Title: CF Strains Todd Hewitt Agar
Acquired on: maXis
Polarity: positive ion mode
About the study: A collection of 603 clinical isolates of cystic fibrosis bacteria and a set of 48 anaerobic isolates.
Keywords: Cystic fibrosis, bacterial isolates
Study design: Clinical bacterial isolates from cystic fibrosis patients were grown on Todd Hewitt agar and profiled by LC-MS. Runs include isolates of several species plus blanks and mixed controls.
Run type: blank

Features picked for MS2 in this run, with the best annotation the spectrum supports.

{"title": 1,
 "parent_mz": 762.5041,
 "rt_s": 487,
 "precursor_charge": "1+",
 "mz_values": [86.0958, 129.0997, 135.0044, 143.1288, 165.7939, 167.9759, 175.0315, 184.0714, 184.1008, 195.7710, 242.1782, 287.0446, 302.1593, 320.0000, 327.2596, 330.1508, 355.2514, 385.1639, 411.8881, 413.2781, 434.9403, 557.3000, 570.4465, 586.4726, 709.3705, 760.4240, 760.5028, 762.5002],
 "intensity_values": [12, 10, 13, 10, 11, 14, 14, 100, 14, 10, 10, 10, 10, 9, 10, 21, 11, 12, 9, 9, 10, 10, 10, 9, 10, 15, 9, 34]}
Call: The ion is best explained as C43H73NO8P+.
Annotated peaks: 762.5002 = C43H73NO8P+ (precursor); 413.2781 = C23H42O4P+; 287.0446 = C15H12O4P+; 184.0714 = C5H15NO4P+; 86.0958 = C5H12N+

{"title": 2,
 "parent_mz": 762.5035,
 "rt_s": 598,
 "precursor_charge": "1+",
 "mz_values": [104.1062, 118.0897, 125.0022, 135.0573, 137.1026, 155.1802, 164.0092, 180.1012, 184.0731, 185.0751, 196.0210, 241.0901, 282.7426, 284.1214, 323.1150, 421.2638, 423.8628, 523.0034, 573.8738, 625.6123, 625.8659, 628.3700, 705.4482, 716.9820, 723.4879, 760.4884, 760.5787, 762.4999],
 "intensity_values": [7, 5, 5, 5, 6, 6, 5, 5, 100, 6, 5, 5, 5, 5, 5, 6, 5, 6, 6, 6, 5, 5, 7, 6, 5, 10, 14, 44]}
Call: Precursor ion composition C43H73NO8P+; no structure assigned.
Annotated peaks: 762.4999 = C43H73NO8P+ (precursor); 723.4879 = C41H72O8P+; 705.4482 = C40H66O8P+; 184.0731 = C5H15NO4P+; 180.1012 = C10H14NO2+; 164.0092 = C4H7NO4P+; 155.1802 = C11H23+; 104.1062 = C5H14NO+

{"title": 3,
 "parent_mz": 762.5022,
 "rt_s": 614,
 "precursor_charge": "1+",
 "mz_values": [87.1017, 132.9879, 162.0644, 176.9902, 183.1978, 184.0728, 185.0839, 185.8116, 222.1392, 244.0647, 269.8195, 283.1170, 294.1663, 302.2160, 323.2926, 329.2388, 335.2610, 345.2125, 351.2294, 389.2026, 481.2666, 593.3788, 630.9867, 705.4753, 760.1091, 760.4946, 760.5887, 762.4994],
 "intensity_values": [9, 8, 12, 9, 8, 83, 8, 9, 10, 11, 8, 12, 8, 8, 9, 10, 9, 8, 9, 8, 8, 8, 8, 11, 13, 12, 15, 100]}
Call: Precursor ion composition C43H73NO8P+; no structure assigned.
Annotated peaks: 762.4994 = C43H73NO8P+ (precursor); 481.2666 = C26H42O6P+; 323.2926 = C21H39O2+; 184.0728 = C5H15NO4P+

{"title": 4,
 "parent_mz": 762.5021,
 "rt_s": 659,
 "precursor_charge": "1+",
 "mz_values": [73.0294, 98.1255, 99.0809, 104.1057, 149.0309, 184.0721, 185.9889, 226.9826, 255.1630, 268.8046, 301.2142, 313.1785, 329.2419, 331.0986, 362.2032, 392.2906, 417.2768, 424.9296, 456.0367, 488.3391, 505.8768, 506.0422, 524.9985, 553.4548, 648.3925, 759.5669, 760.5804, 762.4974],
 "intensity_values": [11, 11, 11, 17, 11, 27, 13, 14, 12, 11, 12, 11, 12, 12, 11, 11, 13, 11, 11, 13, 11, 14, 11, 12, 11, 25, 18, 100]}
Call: Precursor ion composition C43H73NO8P+; no structure assigned.
Annotated peaks: 762.4974 = C43H73NO8P+ (precursor); 301.2142 = C20H29O2+; 184.0721 = C5H15NO4P+; 104.1057 = C5H14NO+; 99.0809 = C6H11O+; 73.0294 = C3H5O2+

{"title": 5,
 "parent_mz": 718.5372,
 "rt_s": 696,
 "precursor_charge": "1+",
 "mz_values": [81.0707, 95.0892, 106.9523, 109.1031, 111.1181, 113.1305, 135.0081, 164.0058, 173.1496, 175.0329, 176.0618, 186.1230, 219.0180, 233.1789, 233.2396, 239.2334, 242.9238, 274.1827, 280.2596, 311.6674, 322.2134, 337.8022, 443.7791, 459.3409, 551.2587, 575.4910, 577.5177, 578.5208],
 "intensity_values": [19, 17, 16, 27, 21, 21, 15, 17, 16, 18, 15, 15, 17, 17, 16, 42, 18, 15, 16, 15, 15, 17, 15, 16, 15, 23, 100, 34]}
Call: Fragments are those of a phosphatidylethanolamine. Mass fits PE 34:1, C39H76NO8P, as [M+H]+.
Annotated peaks: 577.5177 = C37H69O4+; 219.0180 = C11H8O3P+; 106.9523 = CO4P+; 81.0707 = C6H9+

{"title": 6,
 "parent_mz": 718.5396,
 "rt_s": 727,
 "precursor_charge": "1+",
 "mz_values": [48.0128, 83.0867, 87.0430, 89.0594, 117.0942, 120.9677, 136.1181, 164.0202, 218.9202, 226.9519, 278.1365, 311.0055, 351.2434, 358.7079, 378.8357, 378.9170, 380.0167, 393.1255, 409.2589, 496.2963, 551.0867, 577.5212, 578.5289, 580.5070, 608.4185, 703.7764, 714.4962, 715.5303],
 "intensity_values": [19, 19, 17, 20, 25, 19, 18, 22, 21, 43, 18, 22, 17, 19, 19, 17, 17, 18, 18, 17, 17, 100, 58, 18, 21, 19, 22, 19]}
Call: phosphatidylethanolamine; PE 34:1; C39H76NO8P; [M+H]+.
Annotated peaks: 580.5070 = C32H71NO5P+; 578.5289 = C33H73NO4P+; 577.5212 = C37H69O4+; 278.1365 = C15H20NO4+; 120.9677 = C2H2O4P+; 87.0430 = C4H7O2+

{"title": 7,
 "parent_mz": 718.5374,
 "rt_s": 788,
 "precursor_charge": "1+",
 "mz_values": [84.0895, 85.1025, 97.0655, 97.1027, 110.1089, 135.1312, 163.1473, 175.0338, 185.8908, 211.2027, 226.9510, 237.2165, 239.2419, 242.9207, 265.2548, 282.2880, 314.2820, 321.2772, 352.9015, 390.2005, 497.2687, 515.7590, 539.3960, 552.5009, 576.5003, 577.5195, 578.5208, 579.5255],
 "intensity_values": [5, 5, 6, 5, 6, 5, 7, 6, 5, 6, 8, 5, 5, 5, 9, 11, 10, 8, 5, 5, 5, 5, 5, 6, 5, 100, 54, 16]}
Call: Fragments are those of a phosphatidylethanolamine. Mass fits PE 34:1, C39H76NO8P, as [M+H]+.
Annotated peaks: 578.5208 = C33H73NO4P+; 577.5195 = C37H69O4+; 390.2005 = C18H33NO6P+; 321.2772 = C21H37O2+; 314.2820 = C22H36N+; 163.1473 = C12H19+; 97.0655 = C6H9O+

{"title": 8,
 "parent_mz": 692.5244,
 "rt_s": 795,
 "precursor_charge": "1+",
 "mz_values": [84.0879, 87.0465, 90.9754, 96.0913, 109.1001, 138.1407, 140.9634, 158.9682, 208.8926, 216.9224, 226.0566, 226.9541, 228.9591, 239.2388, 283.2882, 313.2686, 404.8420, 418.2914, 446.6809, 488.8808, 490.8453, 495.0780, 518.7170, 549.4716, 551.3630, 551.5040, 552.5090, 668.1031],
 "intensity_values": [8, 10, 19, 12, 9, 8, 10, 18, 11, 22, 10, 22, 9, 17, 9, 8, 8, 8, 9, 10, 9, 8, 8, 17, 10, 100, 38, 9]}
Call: Level 3: PE 32:0 | C37H74NO8P | [M+H]+.
Annotated peaks: 551.5040 = C35H67O4+; 158.9682 = CH4O7P+; 109.1001 = C8H13+
